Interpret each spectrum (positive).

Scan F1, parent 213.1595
70.065;287
83.085;379
88.076;9999 C4H10NO+ (loss of C7H11NO)
94.065;460 C6H8N+ (loss of C5H13NO2)
95.068;279
100.039;261
114.055;695 C5H8NO2+ (loss of C6H13N)
119.060;452
120.064;365
131.081;622 C5H11N2O2+ (loss of C6H10)
196.095;381
213.159;3008 C11H21N2O2+ precursor
What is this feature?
C11H21N2O2+; most likely C11H20N2O2 as [M+H]+. No structure assigned. Class: Oxazinanes. Observed at 6.1 min.
Chance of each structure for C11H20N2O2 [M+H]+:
- 0.43 N-cyclohexylmorpholine-4-carboxamide, O=C(NC1CCCCC1)N1CCOCC1
- 0.57 none of these

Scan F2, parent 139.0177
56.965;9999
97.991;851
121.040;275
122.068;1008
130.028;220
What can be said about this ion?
Unassigned. Observed at 5.9 min.

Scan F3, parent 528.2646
67.054;882 C5H7+
69.034;809 C4H5O+
81.033;697 C5H5O+
85.028;2221 C4H5O2+
97.028;1213 C5H5O2+
99.044;529 C5H7O2+
109.028;9999 C6H5O2+
109.101;8485 C8H13+
127.039;5659 C6H7O3+
127.112;688 C8H15O+
139.039;604 C7H7O3+
145.049;1366 C6H9O4+
169.050;761 C8H9O4+
187.060;1496 C8H11O5+
271.153;2771 C14H23O5+
313.164;215
331.176;638 C16H27O7+ (loss of C6H15NO6)
Best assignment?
C22H42NO13+; most likely C22H38O13 as [M+NH4]+. No structure assigned. Class: Saccharolipids. Observed at 6.9 min.

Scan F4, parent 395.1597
107.049;1589 C7H7O+
130.065;1914 C9H8N+
132.081;258
146.060;487 C9H8NO+
159.092;9999 C10H11N2+
169.076;226
170.060;431 C11H8NO+
185.071;3735 C11H9N2O+
187.086;1337 C11H11N2O+
188.070;5336 C11H10NO2+
191.070;548 C11H11O3+
205.097;488 C11H13N2O2+ (loss of C11H10O3)
243.113;229
349.155;638 C21H21N2O3+ (loss of CH2O2)
Best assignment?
C22H23N2O5+; most likely C22H22N2O5 as [M+H]+. No structure assigned. Class: Carboxylic acids and derivatives. Observed at 7.1 min.
Chance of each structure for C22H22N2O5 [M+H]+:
- 0.21 O=C(CCc1ccc(O)cc1)CC(=O)NC(Cc1c[nH]c2ccccc12)C(=O)O (in silico)
- 0.79 none of these

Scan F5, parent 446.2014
55.018;331 C3H3O+
69.033;1922 C4H5O+
73.028;549 C3H5O2+
81.033;956 C5H5O+
85.028;9999 C4H5O2+
87.008;2746 C3H3O3+
97.028;2666 C5H5O2+
99.044;1444 C5H7O2+
105.018;7348 C3H5O4+
108.045;335 C6H6NO+
109.028;3191 C6H5O2+
121.065;6948
127.039;8471 C6H7O3+
145.049;2868 C6H9O4+
147.029;355 C5H7O5+
151.075;575
159.028;1721 C6H7O5+
163.075;1409 C10H11O2+
163.111;2198 C11H15O+
175.111;380
187.076;424
187.111;366
189.039;593 C7H9O6+
205.122;497 C13H17O2+
229.086;505
231.049;1262 C9H11O7+
271.132;573
289.143;376
What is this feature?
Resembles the [M+NH4]+ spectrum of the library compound (Cc1cc(OC2OC(COC(=O)CC(=O)O)C(O)C(O)C2O)c(C(C)C)cc1O, m/z 432.1864); the precursor differs by +CH2. Ion C20H32NO10+, neutral C20H28O10. Reads as one more CH2 (methylated form or homolog). The formula is firmer than the structure. Observed at 6.4 min.

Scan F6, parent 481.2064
69.033;981 C4H5O+
81.033;764 C5H5O+
81.070;393
85.028;3852 C4H5O2+
87.008;750 C3H3O3+
93.070;334
97.028;859 C5H5O2+
99.044;632 C5H7O2+
105.018;1272 C3H5O4+
107.085;718 C8H11+
109.028;1557 C6H5O2+
121.065;2512 C8H9O+
127.039;3174 C6H7O3+
131.085;1516 C10H11+
135.080;933 C9H11O+
143.085;360
145.049;758 C6H9O4+
145.101;506 C11H13+
149.096;436 C10H13O+
157.100;318
159.029;1047 C6H7O5+
159.080;1442 C11H11O+
173.096;1888 C12H13O+
175.111;669 C12H15O+
187.112;359
197.132;617 C15H17+
215.143;1960 C15H19O+
233.153;9999 C15H21O2+
What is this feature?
Ion formula C24H33O10+; adduct and structure open. Class: Prenol lipids. Observed at 6.6 min.

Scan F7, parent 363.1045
56.966;350
90.049;476
127.000;6352 C3H4NaO4+
151.075;5258 C9H11O2+
158.999;524
159.012;564
177.090;1099 C11H13O2+ (loss of C5H7NaO6)
215.104;5073 C12H16NaO2+ (loss of C4H4O6)
259.094;8061 C13H16NaO4+ (loss of C3H4O4)
277.104;9999 C13H18NaO5+ (loss of C3H2O3)
319.115;2912 C15H20NaO6+ (loss of CO2)
334.754;590
363.105;9018 C16H20NaO8+ precursor
What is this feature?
C16H20NaO8+; most likely C16H20O8 as [M+Na]+. No structure assigned. Observed at 6.3 min.
Chance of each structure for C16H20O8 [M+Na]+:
- 0.14 COc1ccc(CCC(CC(=O)O)OC(=O)CC(=O)O)cc1OC (in silico)
- 0.86 none of these

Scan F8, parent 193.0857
105.070;287 C8H9+ (loss of C3H4O3)
107.960;184
115.054;3933 C9H7+ (loss of C2H6O3)
123.043;189
133.064;693 C9H9O+ (loss of C2H4O2)
143.049;4597 C10H7O+ (loss of CH6O2)
147.080;361 C10H11O+ (loss of CH2O2)
151.075;661 C9H11O2+ (loss of C2H2O)
160.052;400
161.059;1727 C10H9O2+ (loss of CH4O)
175.075;7026 C11H11O2+ (loss of H2O)
193.086;9999 C11H13O3+ precursor
Which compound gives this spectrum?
Ion formula C11H13O3+; adduct and structure open. Class: Cinnamic acids and derivatives. Observed at 6.2 min.

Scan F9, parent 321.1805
86.096;6869 C5H12N+
120.081;9999 C8H10N+
128.107;7734 C7H14NO+ (loss of C10H11NO3)
149.060;335
156.102;673 C8H14NO2+ (loss of C9H11NO2)
166.086;5004 C9H12NO2+ (loss of C8H13NO2)
What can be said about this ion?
C17H25N2O4+; most likely C17H24N2O4 as [M+H]+. No structure assigned. Class: Carboxylic acids and derivatives. Observed at 6.7 min.
Chance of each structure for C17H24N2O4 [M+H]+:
- 0.20 CC(=O)NC(CC(C)C)C(=O)NC(Cc1ccccc1)C(=O)O
- 0.16 CCC(C)C(NC(C)=O)C(=O)NC(Cc1ccccc1)C(=O)O (in silico)
- 0.64 none of these

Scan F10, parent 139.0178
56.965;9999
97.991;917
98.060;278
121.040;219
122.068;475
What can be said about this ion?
No confident match or formula. Observed at 6.1 min.

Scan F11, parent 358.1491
151.075;9384 C9H11O2+
177.091;9999 C11H13O2+ (loss of C5H11NO6)
191.106;870 C12H15O2+ (loss of C4H9NO6)
219.101;2863 C13H15O3+ (loss of C3H9NO5)
237.111;907 C13H17O4+ (loss of C3H7NO4)
Which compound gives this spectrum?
C16H24NO8+; most likely C16H20O8 as [M+NH4]+. No structure assigned. Observed at 6.3 min.

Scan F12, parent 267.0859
69.033;933 C4H5O+ (loss of C9H10O5)
79.054;417 C6H7+ (loss of C7H8O6)
81.033;1578 C5H5O+ (loss of C8H10O5)
85.028;1401 C4H5O2+ (loss of C9H10O4)
95.049;293
97.028;243 C5H5O2+ (loss of C8H10O4)
99.044;211 C5H7O2+ (loss of C8H8O4)
105.033;9999 C7H5O+ (loss of C6H10O5)
109.028;954
123.044;1235
127.039;478 C6H7O3+ (loss of C7H8O3)
249.076;253 C13H13O5+ (loss of H2O)
What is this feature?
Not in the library, but it fragments like 4,6-O-Benzylidene-D-glucopyranose (OC1OC2COC(c3ccccc3)OC2C(O)C1O) offset by -2.0157 = -H2. Formula C13H14O6, [M+H]+. The link is tentative. Observed at 6.3 min.

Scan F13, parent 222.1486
83.049;1138 C5H7O+ (loss of C8H13NO)
105.070;5927 C8H9+ (loss of C5H11NO2)
122.096;643 C8H12N+ (loss of C5H8O2)
130.065;451
148.075;9999 C9H10NO+ (loss of C4H10O)
176.143;625 C12H18N+ (loss of CH2O2)
204.138;797 C13H18NO+ (loss of H2O)
222.148;210 C13H20NO2+ precursor
What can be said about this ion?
Ion formula C13H20NO2+; adduct and structure open. Class: Fatty Acyls. Observed at 6.8 min.

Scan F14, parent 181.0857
56.965;303
107.049;378
124.052;4633 C7H8O2+•
139.075;9999 C8H11O2+ (loss of C2H2O)
140.067;414
181.085;3471 C10H13O3+ precursor
Annotation?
C10H13O3+; most likely C10H12O3 as [M+H]+. No structure assigned. Class: Organooxygen compounds. Observed at 6.4 min.
Chance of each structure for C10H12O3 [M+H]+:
- 0.49 COc1ccc(C(C)=O)cc1OC
- 0.10 1-(4-hydroxy-5-methoxy-2-methylphenyl)ethanone, COc1cc(C(C)=O)c(C)cc1O
- 0.05 1-(5-hydroxy-4-methoxy-2-methylphenyl)ethanone, COc1cc(C)c(C(C)=O)cc1O
- 0.05 1-(4-hydroxy-3-methoxy-5-methylphenyl)ethanone, COc1cc(C(C)=O)cc(C)c1O
- 0.04 1-(3-hydroxy-4-methoxy-5-methylphenyl)ethan-1-one, COc1c(C)cc(C(C)=O)cc1O
- 0.27 none of these

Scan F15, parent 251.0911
101.023;245
119.034;215
145.028;1206 C9H5O2+ (loss of C4H10O3)
177.054;9999 C10H9O3+ (loss of C3H6O2)
191.070;1488 C11H11O3+ (loss of C2H4O2)
Annotation?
C13H15O5+; most likely C13H14O5 as [M+H]+. No structure assigned. Class: Cinnamic acids and derivatives. Observed at 6.7 min.
Chance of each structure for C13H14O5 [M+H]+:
- 0.14 COC(=O)CC(=O)C=Cc1ccc(O)c(OC)c1 (in silico)
- 0.07 COc1cc(C=CC(=O)C(C)C(=O)O)ccc1O (in silico)
- 0.79 none of these

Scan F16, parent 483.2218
69.033;456 C4H5O+
81.070;709 C6H9+
85.028;1265 C4H5O2+
93.070;485 C7H9+
95.085;559 C7H11+
97.028;347
105.018;411 C3H5O4+
105.070;550 C8H9+
107.085;630 C8H11+
109.028;558 C6H5O2+
111.080;334
119.085;739 C9H11+
121.101;515 C9H13+
123.080;359
127.039;1169 C6H7O3+
133.101;718 C10H13+
147.117;657 C11H15+
157.101;521 C12H13+
159.029;338
159.117;958 C12H15+
161.096;525 C11H13O+
173.132;433 C13H17+
175.148;743 C13H19+
177.127;687 C12H17O+
189.163;710 C14H21+
199.148;1254 C15H19+
217.158;2491 C15H21O+
235.169;9999 C15H23O2+
Identity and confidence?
Ion formula C24H35O10+; adduct and structure open. Class: Prenol lipids. Observed at 6.4 min.

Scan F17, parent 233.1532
67.054;164
69.070;183
83.085;141
93.070;222
95.086;1373 C7H11+ (loss of C8H10O2)
107.085;334 C8H11+ (loss of C7H10O2)
109.101;1577 C8H13+ (loss of C7H8O2)
125.060;266 C7H9O2+ (loss of C8H12)
131.085;657 C10H11+ (loss of C5H10O2)
135.117;149
137.060;5620 C8H9O2+ (loss of C7H12)
137.095;124
145.102;281 C11H13+ (loss of C4H8O2)
149.965;148
151.075;1236 C9H11O2+ (loss of C6H10)
159.000;188
159.080;207
159.118;141
163.075;505 C10H11O2+ (loss of C5H10)
165.090;1400 C10H13O2+ (loss of C5H8)
173.096;1257 C12H13O+ (loss of C3H8O)
176.807;135
177.091;574 C11H13O2+ (loss of C4H8)
178.098;212
187.112;207
191.106;176
233.153;9999 C15H21O2+ precursor
Best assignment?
C15H21O2+; most likely C15H20O2 as [M+H]+. No structure assigned. Observed at 6.9 min.

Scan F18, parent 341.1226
151.075;9516 C9H11O2+ (loss of C7H10O6)
177.091;9999 C11H13O2+ (loss of C5H8O6)
191.106;995 C12H15O2+ (loss of C4H6O6)
219.101;1413 C13H15O3+ (loss of C3H6O5)
Identity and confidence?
Ion formula C16H21O8+; adduct and structure open. Observed at 6.3 min.

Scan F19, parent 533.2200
167.031;721 C6H8NaO4+
245.063;2810 C8H14NaO7+
311.146;2189 C14H24NaO6+
329.156;9999 C14H26NaO7+
533.219;5078 C22H38NaO13+ precursor
Which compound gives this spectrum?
C22H38NaO13+; most likely C22H38O13 as [M+Na]+. No structure assigned. Observed at 6.3 min.

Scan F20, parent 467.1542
69.034;285 C4H5O+
85.028;227 C4H5O2+
125.023;9896 C6H5O3+
127.039;227
153.055;233
161.132;207
179.070;477 C10H11O3+
207.065;5595 C11H11O4+
251.055;1341
273.075;1246 C15H13O5+ (loss of C7H14O6)
287.091;836 C16H15O5+ (loss of C6H12O6)
305.101;9999 C16H17O6+ (loss of C6H10O5)
Identity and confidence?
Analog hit: aloenin | COc1cc(-c2c(C)cc(O)cc2OC2OC(CO)C(O)C(O)C2O)oc(=O)c1 | [M+H]+ | delta +56.0262 | +C3H4O. Likely C22H26O11, observed as [M+H]+. The formula is firmer than the structure. Observed at 6.0 min.

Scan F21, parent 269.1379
136.062;603
137.066;526
146.073;254
151.075;9999 C9H11O2+ (loss of C5H10O3)
177.091;8119 C11H13O2+ (loss of C3H8O3)
191.107;1329 C12H15O2+ (loss of C2H6O3)
219.101;1102 C13H15O3+ (loss of CH6O2)
Annotation?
Ion formula C14H21O5+; adduct and structure open. Observed at 6.8 min.

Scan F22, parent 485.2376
69.033;406 C4H5O+
81.070;355
85.028;1420 C4H5O2+
87.007;514 C3H3O3+
93.070;363
95.085;851 C7H11+
99.080;559 C6H11O+
105.018;1611 C3H5O4+
107.085;588 C8H11+
109.028;430 C6H5O2+
109.101;964 C8H13+
111.080;505 C7H11O+
119.085;647 C9H11+
121.101;1374 C9H13+
123.080;1848 C8H11O+
127.039;1368 C6H7O3+
135.080;804 C9H11O+
135.116;976 C10H15+
145.049;489 C6H9O4+
145.101;1023 C11H13+
147.116;944 C11H15+
159.117;955 C12H15+
161.132;568 C12H17+
163.112;496 C11H15O+
191.179;1730 C14H23+
201.163;2793 C15H21+
219.174;9999 C15H23O+
237.185;754 C15H25O2+
Annotation?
Ion formula C24H37O10+; adduct and structure open. Observed at 6.5 min.

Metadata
Sample origin: Nicotiana benthamiana
Mass spectrometer: Q Exactive
Genotype: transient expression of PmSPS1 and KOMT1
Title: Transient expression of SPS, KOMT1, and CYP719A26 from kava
